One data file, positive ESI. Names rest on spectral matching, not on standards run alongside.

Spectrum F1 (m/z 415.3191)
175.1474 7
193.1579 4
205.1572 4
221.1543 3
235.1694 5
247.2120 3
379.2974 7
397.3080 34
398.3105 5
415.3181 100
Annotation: The ion is C27H43O3+. Estimated probability 1.00. tR 7.1 min.
Peak formulas, by exact mass: m/z 415.3181 C27H43O3+ (precursor); m/z 397.3080 C27H41O2+ loss of H2O; m/z 379.2974 C27H39O+ loss of 2 H2O; m/z 235.1694 C15H23O2+; m/z 205.1572 C14H21O+; m/z 193.1579 C13H21O+; m/z 175.1474 C13H19+

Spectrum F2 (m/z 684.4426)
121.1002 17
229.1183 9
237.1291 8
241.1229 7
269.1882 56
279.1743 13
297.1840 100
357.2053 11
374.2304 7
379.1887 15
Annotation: Unknown. tR 5.3 min.

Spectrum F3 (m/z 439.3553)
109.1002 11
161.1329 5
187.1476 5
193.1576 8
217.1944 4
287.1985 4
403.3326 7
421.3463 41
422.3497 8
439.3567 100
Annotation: The ion is C30H47O2+. Estimated probability 0.99. tR 8.1 min.
Peak formulas, by exact mass: m/z 439.3567 C30H47O2+ (precursor); m/z 421.3463 C30H45O+ loss of H2O; m/z 403.3326 C30H43+ loss of 2 H2O; m/z 287.1985 C19H27O2+; m/z 217.1944 C16H25+; m/z 193.1576 C13H21O+; m/z 187.1476 C14H19+; m/z 109.1002 C8H13+

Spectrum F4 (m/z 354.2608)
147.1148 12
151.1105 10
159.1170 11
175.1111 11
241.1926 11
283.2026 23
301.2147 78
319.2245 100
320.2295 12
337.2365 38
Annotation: Ion C20H36NO4+, likely [M+NH4]+ of C20H32O4; structure open. Estimated probability 0.97. tR 2.9 min.
Peak formulas, by exact mass: m/z 337.2365 C20H33O4+ loss of NH3; m/z 319.2245 C20H31O3+ loss of H2O + NH3; m/z 301.2147 C20H29O2+ loss of 2 H2O + NH3; m/z 283.2026 C20H27O+ loss of H9NO3; m/z 241.1926 C18H25+; m/z 175.1111 C12H15O+; m/z 159.1170 C12H15+; m/z 151.1105 C10H15O+

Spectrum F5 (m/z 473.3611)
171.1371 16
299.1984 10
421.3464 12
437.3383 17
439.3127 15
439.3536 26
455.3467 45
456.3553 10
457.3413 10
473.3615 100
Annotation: The ion is C30H49O4+. Estimated probability 1.00. tR 7.0 min.
Peak formulas, by exact mass: m/z 473.3615 C30H49O4+ (precursor); m/z 456.3553 C30H48O3+•; m/z 455.3467 C30H47O3+ loss of H2O; m/z 437.3383 C30H45O2+ loss of 2 H2O; m/z 299.1984 C20H27O2+; m/z 171.1371 C10H19O2+
Chance of each structure for C30H48O4 [M+H]+: 0.21 Echinocystic acid, CC1(C)CCC2(C(=O)O)C(O)CC3(C)C(=CCC4C5(C)CCC(O)C(C)(C)C5CCC43C)C2C1; 0.10 Triptotriterpenic acid A, CC1(C(=O)O)CC(O)C2(C)CCC3(C)C(=CCC4C5(C)CCC(O)C(C)(C)C5CCC43C)C2C1; 0.05 oleanderolide, CC1(C)CCC23CCC4(C)C5(C)CCC6C(C)(C)C(O)CCC6(C)C5CC(O)C4(OC2=O)C3C1; 0.64 none of these

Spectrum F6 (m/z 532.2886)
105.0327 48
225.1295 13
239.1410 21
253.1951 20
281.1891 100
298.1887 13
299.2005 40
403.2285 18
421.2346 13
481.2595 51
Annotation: Ion C29H42NO8+, likely [M+NH4]+ of C29H38O8; structure open. Estimated probability 0.97. tR 4.2 min.
Peak formulas, by exact mass: m/z 421.2346 C27H33O4+; m/z 403.2285 C20H35O8+; m/z 299.2005 C20H27O2+; m/z 281.1891 C20H25O+; m/z 253.1951 C19H25+; m/z 239.1410 C17H19O+; m/z 105.0327 C7H5O+

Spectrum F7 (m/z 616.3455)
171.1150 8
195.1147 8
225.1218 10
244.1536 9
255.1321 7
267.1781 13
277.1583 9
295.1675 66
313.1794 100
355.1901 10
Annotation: Ion C34H50NO9+, likely [M+NH4]+ of C34H46O9; structure open. Class: Prenol lipids. Estimated probability 0.90. tR 4.1 min.
Peak formulas, by exact mass: m/z 355.1901 C22H27O4+; m/z 313.1794 C20H25O3+; m/z 295.1675 C20H23O2+; m/z 277.1583 C20H21O+; m/z 267.1781 C12H27O6+; m/z 244.1536 C12H22NO4+; m/z 195.1147 C15H15+; m/z 171.1150 C13H15+

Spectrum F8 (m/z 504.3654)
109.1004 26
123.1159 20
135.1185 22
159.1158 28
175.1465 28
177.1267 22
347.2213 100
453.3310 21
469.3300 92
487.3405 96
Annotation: Ion C30H50NO5+, likely [M+NH4]+ of C30H46O5; structure open. Estimated probability 0.95. tR 7.3 min.
Peak formulas, by exact mass: m/z 487.3405 C30H47O5+ loss of NH3; m/z 469.3300 C30H45O4+ loss of H2O + NH3; m/z 347.2213 C21H31O4+; m/z 177.1267 C12H17O+; m/z 175.1465 C13H19+; m/z 159.1158 C12H15+; m/z 123.1159 C9H15+; m/z 109.1004 C8H13+

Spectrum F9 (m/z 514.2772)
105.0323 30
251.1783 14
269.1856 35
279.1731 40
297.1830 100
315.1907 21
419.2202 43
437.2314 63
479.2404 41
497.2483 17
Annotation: Ion C29H40NO7+, likely [M+NH4]+ of C29H36O7; structure open. Class: Prenol lipids. Estimated probability 0.97. tR 5.1 min.
Peak formulas, by exact mass: m/z 497.2483 C29H37O7+ loss of NH3; m/z 479.2404 C29H35O6+ loss of H2O + NH3; m/z 437.2314 C27H33O5+ loss of C2H7NO2; m/z 419.2202 C27H31O4+ loss of C2H9NO3; m/z 297.1830 C20H25O2+; m/z 279.1731 C20H23O+; m/z 251.1783 C19H23+; m/z 105.0323 C7H5O+

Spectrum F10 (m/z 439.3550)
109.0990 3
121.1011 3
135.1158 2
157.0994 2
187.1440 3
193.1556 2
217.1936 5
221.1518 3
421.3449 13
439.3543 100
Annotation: The ion is C30H47O2+. Class: Prenol lipids. Estimated probability 0.98. tR 7.6 min.
Peak formulas, by exact mass: m/z 439.3543 C30H47O2+ (precursor); m/z 421.3449 C30H45O+ loss of H2O; m/z 221.1518 C14H21O2+; m/z 217.1936 C16H25+; m/z 157.0994 C12H13+; m/z 135.1158 C10H15+

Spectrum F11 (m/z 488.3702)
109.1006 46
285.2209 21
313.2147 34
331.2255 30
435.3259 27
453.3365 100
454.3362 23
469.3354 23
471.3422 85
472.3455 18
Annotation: Ion C30H50NO4+, likely [M+NH4]+ of C30H46O4; structure open. Estimated probability 0.96. tR 7.1 min.
Peak formulas, by exact mass: m/z 471.3422 C30H47O4+ loss of NH3; m/z 453.3365 C30H45O3+ loss of H2O + NH3; m/z 435.3259 C30H43O2+ loss of 2 H2O + NH3; m/z 331.2255 C21H31O3+; m/z 313.2147 C21H29O2+; m/z 285.2209 C20H29O+; m/z 109.1006 C8H13+

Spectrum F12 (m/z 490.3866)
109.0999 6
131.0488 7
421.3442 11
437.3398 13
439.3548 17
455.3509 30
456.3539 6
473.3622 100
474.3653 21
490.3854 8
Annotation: The ion is C30H52NO4+. Estimated probability 1.00. tR 7.3 min.
Peak formulas, by exact mass: m/z 490.3854 C30H52NO4+ (precursor); m/z 473.3622 C30H49O4+ loss of NH3; m/z 455.3509 C30H47O3+ loss of H2O + NH3; m/z 437.3398 C30H45O2+ loss of 2 H2O + NH3; m/z 131.0488 C9H7O+; m/z 109.0999 C8H13+

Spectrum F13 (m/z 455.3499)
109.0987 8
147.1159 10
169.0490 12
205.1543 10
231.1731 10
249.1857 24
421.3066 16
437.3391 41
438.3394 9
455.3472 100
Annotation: The ion is C30H47O3+. Estimated probability 0.99. tR 7.9 min.
Peak formulas, by exact mass: m/z 455.3472 C30H47O3+ (precursor); m/z 437.3391 C30H45O2+ loss of H2O; m/z 421.3066 C29H41O2+ loss of CH6O; m/z 231.1731 C16H23O+; m/z 147.1159 C11H15+

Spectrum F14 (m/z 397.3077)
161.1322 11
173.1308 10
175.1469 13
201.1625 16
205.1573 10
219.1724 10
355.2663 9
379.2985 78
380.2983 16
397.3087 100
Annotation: The ion is C27H41O2+. Estimated probability 1.00. tR 7.3 min.
Peak formulas, by exact mass: m/z 397.3087 C27H41O2+ (precursor); m/z 379.2985 C27H39O+ loss of H2O; m/z 219.1724 C15H23O+; m/z 205.1573 C14H21O+; m/z 201.1625 C15H21+; m/z 175.1469 C13H19+; m/z 173.1308 C13H17+

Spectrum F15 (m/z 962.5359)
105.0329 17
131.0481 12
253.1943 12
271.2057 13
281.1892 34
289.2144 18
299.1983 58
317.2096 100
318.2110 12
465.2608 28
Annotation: No annotation. tR 6.6 min.

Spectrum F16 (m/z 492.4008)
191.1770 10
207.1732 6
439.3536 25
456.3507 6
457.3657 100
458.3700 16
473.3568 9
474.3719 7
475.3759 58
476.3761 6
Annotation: Ion C30H54NO4+, likely [M+NH4]+ of C30H50O4; structure open. Estimated probability 0.95. tR 6.7 min.
Peak formulas, by exact mass: m/z 475.3759 C30H51O4+ loss of NH3; m/z 457.3657 C30H49O3+ loss of H2O + NH3; m/z 439.3536 C30H47O2+ loss of 2 H2O + NH3; m/z 207.1732 C14H23O+

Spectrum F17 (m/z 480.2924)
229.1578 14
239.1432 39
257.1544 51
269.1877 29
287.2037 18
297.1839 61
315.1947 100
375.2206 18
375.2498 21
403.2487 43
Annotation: Ion C26H42NO7+, likely [M+NH4]+ of C26H38O7; structure open. Estimated probability 0.98. tR 5.4 min.
Peak formulas, by exact mass: m/z 375.2498 C23H35O4+; m/z 315.1947 C20H27O3+; m/z 269.1877 C19H25O+; m/z 239.1432 C17H19O+; m/z 229.1578 C16H21O+

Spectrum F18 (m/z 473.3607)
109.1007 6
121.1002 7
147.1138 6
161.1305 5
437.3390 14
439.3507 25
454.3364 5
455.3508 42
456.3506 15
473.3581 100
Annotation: The ion is C30H49O4+. Estimated probability 0.99. tR 5.9 min.
Peak formulas, by exact mass: m/z 473.3581 C30H49O4+ (precursor); m/z 455.3508 C30H47O3+ loss of H2O; m/z 437.3390 C30H45O2+ loss of 2 H2O; m/z 109.1007 C8H13+

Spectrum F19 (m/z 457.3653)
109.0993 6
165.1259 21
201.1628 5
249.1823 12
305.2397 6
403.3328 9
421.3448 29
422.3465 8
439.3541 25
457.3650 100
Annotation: The ion is C30H49O3+. Estimated probability 1.00. tR 5.4 min.
Peak formulas, by exact mass: m/z 457.3650 C30H49O3+ (precursor); m/z 439.3541 C30H47O2+ loss of H2O; m/z 421.3448 C30H45O+ loss of 2 H2O; m/z 403.3328 C30H43+ loss of 3 H2O; m/z 249.1823 C16H25O2+; m/z 201.1628 C15H21+; m/z 165.1259 C11H17O+

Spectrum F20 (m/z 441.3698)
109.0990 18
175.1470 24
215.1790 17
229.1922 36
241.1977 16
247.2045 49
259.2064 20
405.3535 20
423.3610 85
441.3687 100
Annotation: The ion is C30H49O2+. Estimated probability 1.00. tR 7.5 min.
Peak formulas, by exact mass: m/z 441.3687 C30H49O2+ (precursor); m/z 423.3610 C30H47O+ loss of H2O; m/z 247.2045 C17H27O+; m/z 215.1790 C16H23+; m/z 175.1470 C13H19+

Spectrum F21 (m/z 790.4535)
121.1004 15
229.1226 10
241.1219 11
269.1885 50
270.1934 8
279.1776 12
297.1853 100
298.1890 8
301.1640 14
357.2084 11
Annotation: Not annotated. tR 5.3 min.

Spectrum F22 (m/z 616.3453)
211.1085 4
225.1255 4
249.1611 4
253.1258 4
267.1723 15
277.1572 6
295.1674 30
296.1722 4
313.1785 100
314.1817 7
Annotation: Ion C34H50NO9+, likely [M+NH4]+ of C34H46O9; structure open. Class: Prenol lipids. Estimated probability 0.94. tR 4.6 min.
Peak formulas, by exact mass: m/z 313.1785 C20H25O3+; m/z 295.1674 C20H23O2+; m/z 277.1572 C20H21O+; m/z 267.1723 C19H23O+; m/z 253.1258 C10H21O7+; m/z 225.1255 C16H17O+

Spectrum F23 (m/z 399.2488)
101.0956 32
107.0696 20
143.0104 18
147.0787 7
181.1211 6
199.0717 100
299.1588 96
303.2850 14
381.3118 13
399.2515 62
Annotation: [M+H]+ of C18H39O7P. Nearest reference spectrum Tri(butoxyethyl)phosphate, CCCCOCCOP(=O)(OCCOCCCC)OCCOCCCC; the fit is partial, so an isomer is as likely. (Organic acids and derivatives > Organic phosphoric acids and derivatives). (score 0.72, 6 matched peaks). tR 6.8 min.
Peak formulas, by exact mass: m/z 399.2515 C18H40O7P+ (precursor); m/z 299.1588 C12H28O6P+; m/z 199.0717 C6H16O5P+; m/z 143.0104 C2H8O5P+; m/z 101.0956 C6H13O+

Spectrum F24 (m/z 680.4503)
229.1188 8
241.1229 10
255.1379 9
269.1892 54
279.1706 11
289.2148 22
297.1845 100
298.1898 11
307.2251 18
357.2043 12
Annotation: No confident match or formula. tR 5.5 min.

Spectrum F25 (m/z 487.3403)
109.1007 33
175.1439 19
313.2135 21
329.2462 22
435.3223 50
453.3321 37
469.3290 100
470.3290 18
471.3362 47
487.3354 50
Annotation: The ion is C30H47O5+. Estimated probability 0.91. tR 7.0 min.
Peak formulas, by exact mass: m/z 487.3354 C30H47O5+ (precursor); m/z 469.3290 C30H45O4+ loss of H2O; m/z 329.2462 C22H33O2+; m/z 313.2135 C21H29O2+; m/z 109.1007 C8H13+

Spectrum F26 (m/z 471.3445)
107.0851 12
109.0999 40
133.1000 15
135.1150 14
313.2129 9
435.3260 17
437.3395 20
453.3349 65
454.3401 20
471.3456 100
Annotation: The ion is C30H47O4+. Estimated probability 1.00. tR 7.0 min.
Peak formulas, by exact mass: m/z 471.3456 C30H47O4+ (precursor); m/z 453.3349 C30H45O3+ loss of H2O; m/z 435.3260 C30H43O2+ loss of 2 H2O; m/z 313.2129 C21H29O2+; m/z 135.1150 C10H15+; m/z 109.0999 C8H13+; m/z 107.0851 C8H11+

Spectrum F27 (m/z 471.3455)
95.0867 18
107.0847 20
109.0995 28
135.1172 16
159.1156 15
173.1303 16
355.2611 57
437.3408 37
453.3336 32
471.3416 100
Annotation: The ion is C30H47O4+. Estimated probability 1.00. tR 6.1 min.
Peak formulas, by exact mass: m/z 471.3416 C30H47O4+ (precursor); m/z 453.3336 C30H45O3+ loss of H2O; m/z 355.2611 C24H35O2+; m/z 159.1156 C12H15+; m/z 109.0995 C8H13+; m/z 107.0847 C8H11+

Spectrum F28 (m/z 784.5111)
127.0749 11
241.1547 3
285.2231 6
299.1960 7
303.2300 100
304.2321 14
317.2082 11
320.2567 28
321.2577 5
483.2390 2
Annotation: No annotation. tR 6.7 min.

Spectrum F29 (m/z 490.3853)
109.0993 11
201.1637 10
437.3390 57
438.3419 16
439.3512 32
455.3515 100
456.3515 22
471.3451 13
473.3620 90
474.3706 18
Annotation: Ion C30H52NO4+, likely [M+NH4]+ of C30H48O4; structure open. Estimated probability 0.94. tR 6.4 min.
Peak formulas, by exact mass: m/z 474.3706 C30H50O4+•; m/z 473.3620 C30H49O4+ loss of NH3; m/z 455.3515 C30H47O3+ loss of H2O + NH3; m/z 437.3390 C30H45O2+ loss of 2 H2O + NH3; m/z 201.1637 C15H21+

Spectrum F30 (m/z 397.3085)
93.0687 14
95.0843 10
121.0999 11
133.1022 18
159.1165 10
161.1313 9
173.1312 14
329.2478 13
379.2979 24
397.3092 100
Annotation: The ion is C27H41O2+. Estimated probability 0.94. tR 5.5 min.
Peak formulas, by exact mass: m/z 397.3092 C27H41O2+ (precursor); m/z 379.2979 C27H39O+ loss of H2O; m/z 329.2478 C22H33O2+ loss of C5H8; m/z 173.1312 C13H17+; m/z 159.1165 C12H15+; m/z 95.0843 C7H11+; m/z 93.0687 C7H9+

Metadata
Organism: Euphorbia lathyris
MS platform: Maxis II q-TOF
Preparation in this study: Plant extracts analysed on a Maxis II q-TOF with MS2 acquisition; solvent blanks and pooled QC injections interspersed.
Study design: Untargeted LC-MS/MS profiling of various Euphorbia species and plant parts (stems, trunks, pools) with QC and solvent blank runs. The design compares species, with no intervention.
Project: Various plant parts
Tags: Euphorbia, LC-MS
